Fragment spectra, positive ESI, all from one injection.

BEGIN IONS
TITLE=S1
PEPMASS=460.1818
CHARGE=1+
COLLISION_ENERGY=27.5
195.1019 999 C11H15O3+
154.0626 274 C8H10O3+•
127.0393 490 C6H7O3+
109.0289 313 C6H5O2+
105.0188 262 C3H5O4+
97.0290 275 C5H5O2+
87.0084 314 C3H3O3+
85.0291 710 C4H5O2+
81.0343 279 C5H5O+
69.0343 249 C4H5O+
END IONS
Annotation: C20H30NO11+; most likely C20H26O11 as [M+NH4]+. No structure assigned.
Possible structures for C20H26O11 [M+NH4]+ (probability): C=CCc1cc(OC)c(OC2OC(COC(=O)CC(=O)O)C(O)C(O)C2O)c(OC)c1 (in silico) (0.11); not listed (0.89)

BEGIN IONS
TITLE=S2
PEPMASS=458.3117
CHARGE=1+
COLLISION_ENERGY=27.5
423.2742 417 C24H39O6+ loss of H2O + NH3
127.0394 999 C6H7O3+
109.0289 371 C6H5O2+
99.0447 688 C5H7O2+
97.0291 545 C5H5O2+
95.0862 410 C7H11+
93.0705 425 C7H9+
81.0707 474 C6H9+
81.0343 415 C5H5O+
67.0551 482 C5H7+
END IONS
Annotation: C24H44NO7+; most likely C24H40O7 as [M+NH4]+. No structure assigned.

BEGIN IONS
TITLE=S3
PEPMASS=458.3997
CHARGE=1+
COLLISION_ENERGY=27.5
135.1170 501 C10H15+
121.1015 524 C9H13+
119.0858 508 C9H11+
109.1016 664 C8H13+
107.0861 872 C8H11+
105.0704 441 C8H9+
95.0862 854 C7H11+
93.0705 732 C7H9+
81.0706 999 C6H9+
67.0551 519 C5H7+
END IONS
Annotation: C30H52NO2+; most likely C30H48O2 as [M+NH4]+. No structure assigned.

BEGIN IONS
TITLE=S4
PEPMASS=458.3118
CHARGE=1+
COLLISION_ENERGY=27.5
107.0860 503 C8H11+
105.0705 501 C8H9+
95.0862 736 C7H11+
93.0705 912 C7H9+
91.0549 519 C7H7+
81.0707 999 C6H9+
81.0343 925 C5H5O+
79.0550 729 C6H7+
69.0344 521 C4H5O+
67.0551 954 C5H7+
END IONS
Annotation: C24H44NO7+; most likely C24H40O7 as [M+NH4]+. No structure assigned.

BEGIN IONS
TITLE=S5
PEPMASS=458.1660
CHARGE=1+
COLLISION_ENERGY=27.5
458.1653 69 C20H28NO11+ precursor
296.1130 999 C14H18NO6+
265.0713 38
250.1076 160 C13H16NO4+
221.0811 55 C12H13O4+
219.0653 69 C12H11O4+
205.0496 120 C11H9O4+
193.0499 57 C10H9O4+
128.0708 46 C6H10NO2+
85.0291 74 C4H5O2+
END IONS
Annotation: The ion is C20H28NO11+.

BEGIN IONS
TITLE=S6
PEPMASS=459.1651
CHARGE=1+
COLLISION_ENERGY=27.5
459.1652 696 C24H27O9+ precursor
331.0812 999 C17H15O7+
329.0653 101 C17H13O7+
316.0578 483 C16H12O7+•
315.0499 55 C16H11O7+
285.0395 126 C15H9O6+
129.0912 98 C7H13O2+
85.0654 82 C5H9O+
69.0707 225 C5H9+
59.0500 58 C3H7O+
END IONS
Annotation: C24H27O9+; most likely C24H26O9 as [M+H]+. No structure assigned. Class: Flavonoids.

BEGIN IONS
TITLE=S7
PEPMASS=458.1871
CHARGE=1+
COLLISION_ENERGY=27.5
116.0710 999 C5H10NO2+
114.8937 43
70.0660 574 C4H8N+
END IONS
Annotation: The ion is C17H32NO13+.

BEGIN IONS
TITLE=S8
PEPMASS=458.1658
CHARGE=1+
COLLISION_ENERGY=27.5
343.1024 999 C15H19O9+
296.1854 263 C16H26NO4+
278.1752 204 C16H24NO3+
247.0603 208 C13H11O5+
223.0600 360 C11H11O5+
205.0497 326 C11H9O4+
193.0496 293 C10H9O4+
181.0496 249 C9H9O4+
116.0710 456 C5H10NO2+
70.0659 272 C4H8N+
END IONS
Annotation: C20H28NO11+; most likely C20H27NO11 as [M+H]+. No structure assigned.

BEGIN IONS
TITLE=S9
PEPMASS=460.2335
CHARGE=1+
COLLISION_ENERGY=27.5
341.1386 81 C20H21O5+
291.1023 96
235.0966 158 C13H15O4+
205.0862 207 C12H13O3+
189.0913 104 C12H13O2+
187.0756 318 C12H11O2+
175.0756 943 C11H11O2+
160.0521 148 C10H8O2+•
143.0494 99 C10H7O+
137.0599 999 C8H9O2+
END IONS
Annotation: C25H34NO7+; most likely C25H30O7 as [M+NH4]+. No structure assigned.

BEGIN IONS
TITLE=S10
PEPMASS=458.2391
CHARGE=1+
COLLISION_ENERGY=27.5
296.1860 999 C16H26NO4+
278.1754 659 C16H24NO3+
145.1014 495 C11H13+
117.0703 266 C9H9+
105.0705 680 C8H9+
91.0549 213 C7H7+
88.0765 224 C4H10NO+
81.0707 661 C6H9+
79.0550 221 C6H7+
70.0660 348 C4H8N+
END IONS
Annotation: The ion is C22H36NO9+.

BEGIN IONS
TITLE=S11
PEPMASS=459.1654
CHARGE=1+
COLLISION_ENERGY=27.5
459.1654 620 C24H27O9+ precursor
331.0814 999 C17H15O7+
330.0732 29
329.0662 56 C17H13O7+
316.0579 518 C16H12O7+•
315.0497 44 C16H11O7+
287.0552 28
285.0398 123 C15H9O6+
257.0449 43 C14H9O5+
69.0707 100 C5H9+
END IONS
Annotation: C24H27O9+; most likely C24H26O9 as [M+H]+. No structure assigned.

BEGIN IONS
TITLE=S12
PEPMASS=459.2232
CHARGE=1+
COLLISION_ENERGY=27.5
193.1590 87 C13H21O+
175.1484 999 C13H19+
135.1170 105 C10H15+
133.1014 521 C10H13+
119.0859 409 C9H11+
107.0861 88 C8H11+
105.0704 104 C8H9+
95.0862 114 C7H11+
85.0292 80 C4H5O2+
81.0707 108 C6H9+
END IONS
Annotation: The ion is C22H35O10+.

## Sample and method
Source given for the study: Zanthoxylum armatum
Acquired on: Q Exactive
Title: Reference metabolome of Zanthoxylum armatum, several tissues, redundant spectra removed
